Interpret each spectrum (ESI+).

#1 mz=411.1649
[411.163, 100.0] "precursor"
[393.153, 39.0] "C20H25O8+"
[375.144, 35.5] "C20H23O7+"
[347.149, 37.2] "C19H23O6+"
[333.134, 48.7] "C18H21O6+"
[315.123, 53.8] "C18H19O5+"
[301.107, 33.4] "C17H17O5+"
[287.128, 44.1] "C17H19O4+"
[273.112, 38.4] "C16H17O4+"
[202.078, 86.5]
-> Ion C20H27O9+, likely [M+H]+ of C20H26O9; structure open. Confidence 0.92. Retention time: 4.9 min.

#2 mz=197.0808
[197.081, 11.6] "precursor"
[179.070, 24.7] "C10H11O3+"
[169.086, 66.3] "C9H13O3+"
[151.075, 100.0] "C9H11O2+"
[137.060, 56.9] "C8H9O2+"
[123.080, 35.8]
[109.065, 15.7] "C7H9O+"
[107.049, 16.3] "C7H7O+"
[79.054, 20.4] "C6H7+"
[55.018, 12.9] "C3H3O+"
-> Level 3: related to the [M+H]+ ion of a known compound, CC(C(=O)O)=C1CCC2(C)CCC(=O)C(C)C2C1=O, with -C5H8 (-68.0626 Da). 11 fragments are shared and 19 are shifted. That gives C10H12O4 ([M+H]+). The link is tentative. Retention time: 4.2 min.

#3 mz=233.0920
[233.092, 100.0] "precursor"
[202.078, 8.7]
[201.066, 3.4] "C11H9N2O2+"
[187.112, 4.1]
[173.096, 5.7]
[161.071, 3.9] "C9H9N2O+"
[159.117, 3.4]
[147.055, 29.9] "C8H7N2O+"
[145.101, 4.3] "C11H13+"
[87.044, 12.2] "C4H7O2+"
-> Ion C12H13N2O3+, likely [M+H]+ of C12H12N2O3; structure open. Confidence 0.95. Retention time: 5.0 min.

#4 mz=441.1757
[441.175, 54.6] "precursor"
[391.139, 26.6] "C20H23O8+"
[377.160, 25.9] "C20H25O7+"
[363.144, 34.0] "C19H23O7+"
[345.133, 36.3] "C19H21O6+"
[317.138, 26.0] "C18H21O5+"
[303.123, 27.4] "C17H19O5+"
[285.112, 26.8]
[271.097, 25.2]
[202.078, 100.0]
-> Ion C21H29O10+, likely [M+H]+ of C21H28O10; structure open. Confidence 0.85. Retention time: 5.3 min.

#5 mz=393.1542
[393.153, 100.0] "precursor"
[375.143, 41.3] "C20H23O7+"
[357.133, 22.8] "C20H21O6+"
[347.149, 33.8] "C19H23O6+"
[333.134, 25.9] "C18H21O6+"
[329.139, 36.9] "C19H21O5+"
[315.123, 37.2] "C18H19O5+"
[287.128, 31.9] "C17H19O4+"
[269.117, 23.6] "C17H17O3+"
[202.078, 78.3]
-> Ion formula C20H25O8+; adduct and structure open. Confidence 1.00. Retention time: 4.8 min.

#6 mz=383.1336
[383.132, 74.8] "precursor"
[365.123, 34.7] "C18H21O8+"
[347.112, 27.5] "C18H19O7+"
[319.118, 43.5] "C17H19O6+"
[305.102, 46.0] "C16H17O6+"
[287.091, 39.1] "C16H15O5+"
[277.107, 33.9] "C15H17O5+"
[259.096, 45.7] "C15H15O4+"
[231.102, 32.9] "C14H15O3+"
[202.078, 100.0]
-> Ion C18H23O9+, likely [M+H]+ of C18H22O9; structure open. Confidence 0.86. Retention time: 4.0 min.

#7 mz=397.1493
[397.147, 52.4] "precursor"
[379.187, 49.4]
[379.139, 31.4] "C19H23O8+"
[361.128, 24.0] "C19H21O7+"
[333.134, 27.8] "C18H21O6+"
[319.118, 33.6] "C17H19O6+"
[301.107, 30.3] "C17H17O5+"
[273.112, 31.7] "C16H17O4+"
[259.096, 24.8] "C15H15O4+"
[202.078, 100.0]
-> Ion C19H25O9+, likely [M+H]+ of C19H24O9; structure open. Confidence 0.94. Retention time: 4.6 min.

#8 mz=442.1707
[425.144, 29.6] "C20H25O10+"
[407.170, 31.2]
[407.134, 47.9] "C20H23O9+"
[393.118, 22.1] "C19H21O9+"
[389.160, 30.1]
[389.123, 30.1] "C20H21O8+"
[379.140, 23.1] "C19H23O8+"
[361.128, 35.2] "C19H21O7+"
[347.113, 30.8] "C18H19O7+"
[202.078, 100.0]
-> Ion formula C20H28NO10+; adduct and structure open. Confidence 0.99. Retention time: 4.6 min.

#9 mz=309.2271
[277.082, 4.9]
[249.033, 6.0]
[245.117, 3.0]
[231.102, 3.0]
[203.107, 3.7]
[202.078, 4.8]
[175.133, 3.1]
[117.091, 17.2] "C6H13O2+"
[59.049, 100.0] "C3H7O+"
[57.034, 6.9] "C3H5O+"
-> Ion C15H33O6+, likely [M+H]+ of C15H32O6; structure open. Confidence 0.91. Retention time: 5.0 min.
Structure candidates for C15H32O6 [M+H]+, most likely first: 0.24 PPG (5), CC(O)COC(C)COC(C)COC(C)COC(C)CO | 0.76 something else

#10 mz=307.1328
[307.129, 28.9] "precursor"
[290.106, 11.8] "C12H20NO5S+"
[202.078, 8.9]
[164.074, 100.0] "C6H14NO2S+"
[147.047, 59.9] "C6H11O2S+"
[144.066, 17.7] "C6H10NO3+"
[116.071, 12.8] "C5H10NO2+"
[104.053, 78.0] "C4H10NS+"
[84.044, 36.2] "C4H6NO+"
[56.049, 12.6] "C3H6N+"
-> Ion C12H23N2O5S+, likely [M+H]+ of C12H22N2O5S; structure open. Confidence 0.98. Retention time: 3.0 min.
Structure candidates for C12H22N2O5S [M+H]+, most likely first: 0.21 COC(=O)C(N)CCC(=O)NC(CCSC)C(=O)OC (in silico) | 0.79 something else

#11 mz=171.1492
[171.149, 100.0] "precursor"
[156.093, 1.0]
[111.080, 1.9]
[111.044, 2.8]
[93.070, 0.9]
[89.071, 55.9] "C3H9N2O+"
[83.086, 10.6] "C6H11+ (*C1CCCCC1)"
[72.044, 33.4] "C3H6NO+"
[55.054, 2.3] "C4H7+"
[46.065, 35.0] "C2H8N+"
-> 3-Cyclohexyl-1,1-dimethylurea, CN(C)C(=O)NC1CCCCC1; C9H18N2O, [M+H]+. No standard was run. Confidence 0.91. Retention time: 5.3 min.
Structure candidates for C9H18N2O [M+H]+, most likely first: 0.91 3-Cyclohexyl-1,1-dimethylurea, CN(C)C(=O)NC1CCCCC1 | 0.09 something else

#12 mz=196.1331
[196.133, 100.0] "precursor"
[178.123, 43.8] "C11H16NO+"
[178.086, 7.8]
[164.071, 12.0]
[154.123, 5.6] "C9H16NO+"
[154.086, 9.0] "C8H12NO2+"
[150.091, 4.6] "C9H12NO+"
[136.076, 21.2] "C8H10NO+"
[110.096, 16.2] "C7H12N+"
[110.060, 4.3] "C6H8NO+"
-> Ion formula C11H18NO2+; adduct and structure open. Confidence 0.99. Retention time: 4.1 min.

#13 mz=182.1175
[182.118, 100.0] "precursor"
[154.086, 12.7] "C8H12NO2+"
[150.091, 17.3] "C9H12NO+"
[150.055, 8.9]
[140.071, 11.3] "C7H10NO2+"
[123.080, 8.0]
[122.096, 93.8] "C8H12N+"
[122.060, 8.6] "C7H8NO+"
[93.070, 10.3] "C7H9+"
[80.050, 10.3] "C5H6N+"
-> Ion formula C10H16NO2+; adduct and structure open. Possibly formed in the source. Confidence 0.99. Retention time: 3.3 min.

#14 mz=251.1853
[251.185, 2.8] "precursor"
[233.117, 1.9]
[219.076, 6.7]
[205.122, 1.9]
[202.078, 5.8]
[191.070, 2.7]
[175.133, 2.0]
[117.091, 18.6] "C6H13O2+"
[59.049, 100.0] "C3H7O+"
[57.034, 7.4] "C3H5O+"
-> Ion C12H27O5+, likely [M+H]+ of C12H26O5; structure open. Likely class: Organooxygen compounds. Confidence 0.96. Retention time: 4.1 min.
Structure candidates for C12H26O5 [M+H]+, most likely first: 0.23 Tetrapropylene glycol, CC(O)COC(C)COC(C)COC(C)CO | 0.11 CC(O)COCC(C)OC(C)COCC(C)O | 0.66 something else

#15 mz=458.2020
[423.165, 59.3] "C21H27O9+"
[409.150, 42.4] "C20H25O9+"
[405.154, 35.3] "C21H25O8+"
[391.139, 46.9] "C20H23O8+"
[377.160, 39.3] "C20H25O7+"
[363.144, 37.5] "C19H23O7+"
[345.133, 42.5] "C19H21O6+"
[202.078, 100.0]
[117.055, 50.5] "C5H9O3+"
[59.049, 45.5] "C3H7O+"
-> Ion formula probably C21H32NO10+. Confidence 0.85. Retention time: 5.4 min.

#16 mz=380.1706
[380.170, 100.0] "precursor"
[362.159, 16.3] "C19H24NO6+"
[362.122, 12.3]
[348.144, 24.5] "C18H22NO6+"
[316.118, 70.5] "C17H18NO5+"
[288.123, 11.6] "C16H18NO4+"
[274.107, 26.2] "C15H16NO4+"
[202.078, 23.8]
[180.102, 10.8] "C10H14NO2+"
[96.081, 17.4] "C6H10N+"
-> Ion formula C19H26NO7+; adduct and structure open. Confidence 0.99. Retention time: 4.2 min.

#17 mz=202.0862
[202.086, 26.8]
[170.060, 8.3] "C11H8NO+"
[160.076, 100.0] "C10H10NO+"
[158.096, 1.6]
[144.044, 2.3]
[143.073, 4.6]
[142.159, 2.5]
[142.065, 2.6]
[100.112, 1.3]
[86.096, 1.0]
-> Ion formula C12H12NO2+; adduct and structure open. Likely class: Indoles and derivatives. Confidence 1.00. Retention time: 3.6 min.

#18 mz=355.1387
[355.137, 81.9] "precursor"
[337.129, 56.0] "C17H21O7+"
[319.118, 46.1] "C17H19O6+"
[291.123, 50.9] "C16H19O5+"
[277.107, 73.8] "C15H17O5+"
[259.097, 51.5] "C15H15O4+"
[231.102, 63.8] "C14H15O3+"
[217.086, 50.7] "C13H13O3+"
[202.078, 100.0]
[189.091, 49.8] "C12H13O2+"
-> Ion C17H23O8+, likely [M+H]+ of C17H22O8; structure open. Confidence 0.96. Retention time: 4.6 min.

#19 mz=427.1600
[427.159, 55.6] "precursor"
[349.128, 35.7] "C18H21O7+"
[331.118, 28.5] "C18H19O6+"
[317.102, 23.1] "C17H17O6+"
[303.123, 27.4] "C17H19O5+"
[289.107, 30.2] "C16H17O5+"
[271.097, 24.0]
[202.078, 100.0]
[117.055, 86.6] "C5H9O3+"
[59.049, 27.7] "C3H7O+"
-> Ion formula C20H27O10+; adduct and structure open. Confidence 0.97. Retention time: 4.8 min.

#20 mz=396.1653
[379.138, 37.1] "C19H23O8+"
[361.128, 29.0] "C19H21O7+"
[347.112, 31.1] "C18H19O7+"
[333.134, 32.1] "C18H21O6+"
[319.118, 44.3] "C17H19O6+"
[315.123, 26.5] "C18H19O5+"
[301.107, 33.8] "C17H17O5+"
[273.112, 34.7] "C16H17O4+"
[259.097, 27.7] "C15H15O4+"
[202.078, 100.0]
-> Ion C19H26NO8+, likely [M+NH4]+ of C19H22O8; structure open. Confidence 0.95. Retention time: 4.5 min.

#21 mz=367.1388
[367.137, 96.6] "precursor"
[349.140, 73.4]
[349.128, 72.7] "C18H21O7+"
[335.123, 80.3]
[331.118, 49.6] "C18H19O6+"
[303.123, 77.0] "C17H19O5+"
[290.102, 42.4]
[289.107, 60.0] "C16H17O5+"
[243.101, 42.3] "C15H15O3+"
[202.078, 100.0]
-> Ion formula C18H23O8+; adduct and structure open. Confidence 0.97. Retention time: 3.8 min.

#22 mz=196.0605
[196.060, 100.0] "precursor"
[182.045, 48.5] "C8H8NO4+"
[178.094, 2.0]
[168.065, 1.7]
[164.071, 2.0]
[154.050, 67.5] "C7H8NO3+"
[140.034, 57.8] "C6H6NO3+"
[136.076, 2.7]
[136.039, 4.2] "C7H6NO2+"
[122.024, 4.6] "C6H4NO2+"
-> Ion C9H10NO4+, likely [M+H]+ of C9H9NO4; structure open. Likely class: Pyridines and derivatives. Confidence 0.98. Retention time: 4.3 min.
Structure candidates for C9H9NO4 [M+H]+, most likely first: 0.10 COC(=O)c1cccc(C(=O)OC)n1 | 0.90 something else

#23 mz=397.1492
[397.147, 83.9] "precursor"
[319.118, 44.2] "C17H19O6+"
[305.102, 30.3] "C16H17O6+"
[301.107, 29.5] "C17H17O5+"
[291.123, 29.6] "C16H19O5+"
[273.112, 31.4] "C16H17O4+"
[259.096, 36.4] "C15H15O4+"
[254.089, 28.8]
[231.102, 29.4] "C14H15O3+"
[202.078, 100.0]
-> Ion C19H25O9+, likely [M+H]+ of C19H24O9; structure open. Confidence 0.93. Retention time: 5.4 min.

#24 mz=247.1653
[247.165, 15.1] "precursor"
[229.155, 4.3] "C11H21N2O3+"
[229.134, 32.3]
[202.078, 6.3]
[201.139, 6.1]
[187.144, 21.2] "C9H19N2O2+"
[146.118, 100.0] "C7H16NO2+"
[86.096, 47.7] "C5H12N+"
[84.044, 7.4] "C4H6NO+"
[74.060, 59.0] "C3H8NO+"
-> Ion C11H23N2O4+, likely [M+H]+ of C11H22N2O4; structure open. Confidence 0.97. Retention time: 3.3 min.
Structure candidates for C11H22N2O4 [M+H]+, most likely first: 0.10 COC(=O)C(CC(C)C)NC(=O)C(N)C(C)O (in silico) | 0.03 CCC(C)C(NC(=O)C(N)C(C)O)C(=O)OC (in silico) | 0.87 something else

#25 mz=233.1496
[233.149, 13.1] "precursor"
[215.139, 3.1]
[202.078, 7.5]
[201.123, 3.2]
[173.128, 38.2] "C8H17N2O2+"
[146.118, 100.0] "C7H16NO2+"
[87.055, 3.0]
[86.096, 61.6] "C5H12N+"
[70.029, 3.0]
[60.044, 32.0] "C2H6NO+"
-> Ion formula C10H21N2O4+; adduct and structure open. Confidence 1.00. Retention time: 3.0 min.

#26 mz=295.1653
[295.165, 100.0] "precursor"
[278.139, 12.9] "C15H20NO4+"
[278.102, 10.6]
[277.154, 14.3] "C15H21N2O3+"
[277.118, 14.8]
[263.103, 11.8]
[250.144, 34.9] "C14H20NO3+"
[163.087, 12.2] "C9H11N2O+"
[136.076, 26.2] "C8H10NO+"
[134.096, 35.4] "C9H12N+"
-> Ion C15H23N2O4+, likely [M+H]+ of C15H22N2O4; structure open. Confidence 0.89. Retention time: 3.0 min.

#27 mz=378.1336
[378.134, 100.0] "precursor"
[363.110, 2.4]
[360.143, 2.4]
[360.123, 6.8] "C22H18NO4+"
[348.087, 5.5] "C20H14NO5+"
[346.108, 5.7] "C21H16NO4+"
[330.076, 4.7] "C20H12NO4+"
[220.073, 6.6] "C12H12O4+•"
[202.078, 10.0]
[158.060, 45.2] "C10H8NO+"
-> Ion formula C22H20NO5+; adduct and structure open. Confidence 0.97. Retention time: 4.7 min.

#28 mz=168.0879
[168.088, 100.0] "precursor"
[126.066, 27.6] "C5H8N3O+"
[123.080, 1.4]
[109.065, 3.8]
[109.040, 4.5] "C5H5N2O+"
[86.035, 20.8]
[85.051, 3.0]
[84.044, 2.5] "C4H6NO+"
[83.060, 3.4] "C4H7N2+"
[58.065, 4.2] "C3H8N+"
-> Ion C6H10N5O+, likely [M+H]+ of C6H9N5O; structure open. Likely class: Triazines. Confidence 0.95. Retention time: 4.0 min.
Structure candidates for C6H9N5O [M+H]+, most likely first: 0.25 n-cyclopropylammeline, Nc1nc(O)nc(NC2CC2)n1 | 0.06 6-amino-4-(prop-2-enylamino)-1H-1,3,5-triazin-2-one, C=CCNc1nc(N)[nH]c(=O)n1 | 0.69 something else

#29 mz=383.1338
[383.131, 71.5] "precursor"
[365.135, 42.5]
[365.123, 57.2] "C18H21O8+"
[351.119, 39.3]
[347.113, 40.8] "C18H19O7+"
[319.118, 53.1] "C17H19O6+"
[305.102, 35.7] "C16H17O6+"
[273.112, 39.4] "C16H17O4+"
[259.096, 40.9] "C15H15O4+"
[202.078, 100.0]
-> Ion C18H23O9+, likely [M+H]+ of C18H22O9; structure open. Confidence 0.92. Retention time: 3.5 min.

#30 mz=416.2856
[416.284, 13.1] "precursor"
[381.118, 28.2]
[371.228, 56.0] "C16H35O9+"
[363.108, 22.6]
[335.113, 16.2]
[202.078, 54.3]
[177.112, 26.2] "C8H17O4+"
[133.086, 75.2] "C6H13O3+"
[89.060, 100.0] "C4H9O2+"
[86.096, 19.3]
-> Ion C18H42NO9+, likely [M+NH4]+ of C18H38O9; structure open. Confidence 0.91. Retention time: 3.2 min.

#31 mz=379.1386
[379.137, 100.0] "precursor"
[361.164, 27.1]
[361.128, 32.4] "C19H21O7+"
[333.133, 31.6] "C18H21O6+"
[319.118, 25.3] "C17H19O6+"
[315.123, 29.0] "C18H19O5+"
[301.107, 34.2] "C17H17O5+"
[273.112, 26.6] "C16H17O4+"
[255.102, 24.0] "C16H15O3+"
[202.078, 68.6]
-> Ion formula C19H23O8+; adduct and structure open. Confidence 1.00. Retention time: 4.9 min.

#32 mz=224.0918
[224.092, 100.0] "precursor"
[202.078, 15.2]
[196.097, 55.1] "C10H14NO3+"
[192.065, 66.5] "C10H10NO3+"
[168.102, 9.6] "C9H14NO2+"
[164.107, 8.6]
[164.071, 39.2] "C9H10NO2+"
[150.055, 8.4] "C8H8NO2+"
[136.076, 20.6] "C8H10NO+"
[122.060, 11.4] "C7H8NO+"
-> Ion formula C11H14NO4+; adduct and structure open. Confidence 1.00. Retention time: 4.4 min.

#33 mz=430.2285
[395.134, 8.1]
[377.123, 5.2]
[349.128, 5.7]
[202.078, 13.5]
[161.081, 10.4] "C7H13O4+"
[117.055, 100.0] "C5H9O3+"
[103.075, 6.5] "C5H11O2+"
[103.039, 49.6] "C4H7O3+"
[89.060, 5.0] "C4H9O2+"
[59.049, 15.2] "C3H7O+"
-> Ion C17H36NO11+, likely [M+NH4]+ of C17H32O11; structure open. Confidence 0.96. Retention time: 4.1 min.
Structure candidates for C17H32O11 [M+NH4]+, most likely first: 0.44 COC(=O)COCCOCCOCCOCCOCCOCCOCC(=O)O | 0.56 something else

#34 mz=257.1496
[257.149, 73.5] "precursor"
[202.078, 26.4]
[197.128, 97.9] "C10H17N2O2+"
[193.086, 10.3] "C11H13O3+"
[179.070, 10.8] "C10H11O3+"
[123.080, 8.8]
[98.060, 100.0] "C5H8NO+"
[86.096, 15.5] "C5H12N+"
[72.081, 9.4] "C4H10N+"
[70.065, 11.1] "C4H8N+"
-> Ion formula C12H21N2O4+; adduct and structure open. Another ion of the same compound would help confirm this. Confidence 0.91. Retention time: 3.2 min.

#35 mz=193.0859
[193.086, 100.0] "precursor"
[175.112, 13.8]
[175.075, 14.0] "C11H11O2+"
[165.091, 53.2] "C10H13O2+"
[147.080, 25.9] "C10H11O+"
[135.080, 21.5] "C9H11O+"
[133.065, 11.8] "C9H9O+"
[119.085, 15.0] "C9H11+"
[109.065, 13.5] "C7H9O+"
[105.070, 13.3] "C8H9+"
-> Ion formula C11H13O3+; adduct and structure open. Confidence 1.00. Retention time: 4.9 min.

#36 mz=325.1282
[325.127, 100.0] "precursor"
[307.154, 39.1]
[307.118, 42.8] "C16H19O6+"
[279.123, 57.7] "C15H19O5+"
[265.107, 60.2] "C14H17O5+"
[247.096, 63.5] "C14H15O4+"
[219.102, 60.5] "C13H15O3+"
[205.086, 41.4] "C12H13O3+"
[202.078, 55.4]
[191.107, 40.2] "C12H15O2+"
-> Ion C16H21O7+, likely [M+H]+ of C16H20O7; structure open. Confidence 0.86. Retention time: 4.8 min.

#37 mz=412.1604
[412.161, 86.6] "precursor"
[395.133, 67.4] "C19H23O9+"
[394.149, 78.1] "C19H24NO8+"
[380.134, 61.5] "C18H22NO8+"
[377.159, 62.3]
[377.123, 95.6] "C19H21O8+"
[349.128, 61.3] "C18H21O7+"
[203.037, 73.8]
[202.078, 100.0]
[85.028, 74.2] "C4H5O2+"
-> Ion formula C19H26NO9+; adduct and structure open. Confidence 0.99. Retention time: 4.1 min.

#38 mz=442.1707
[425.145, 54.2] "C20H25O10+"
[407.170, 37.7]
[407.134, 100.0] "C20H23O9+"
[389.123, 42.0] "C20H21O8+"
[379.139, 56.3] "C19H23O8+"
[375.108, 29.2] "C19H19O8+"
[361.128, 55.6] "C19H21O7+"
[347.113, 39.5] "C18H19O7+"
[301.107, 31.0] "C17H17O5+"
[202.078, 89.9]
-> Ion formula C20H28NO10+; adduct and structure open. Confidence 0.99. Retention time: 4.1 min.

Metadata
Source given for the study: environmental samples
Method: laboratory 19
Material: algae extract 15% in marine DOM
Extract: PPL solid-phase extraction
Title: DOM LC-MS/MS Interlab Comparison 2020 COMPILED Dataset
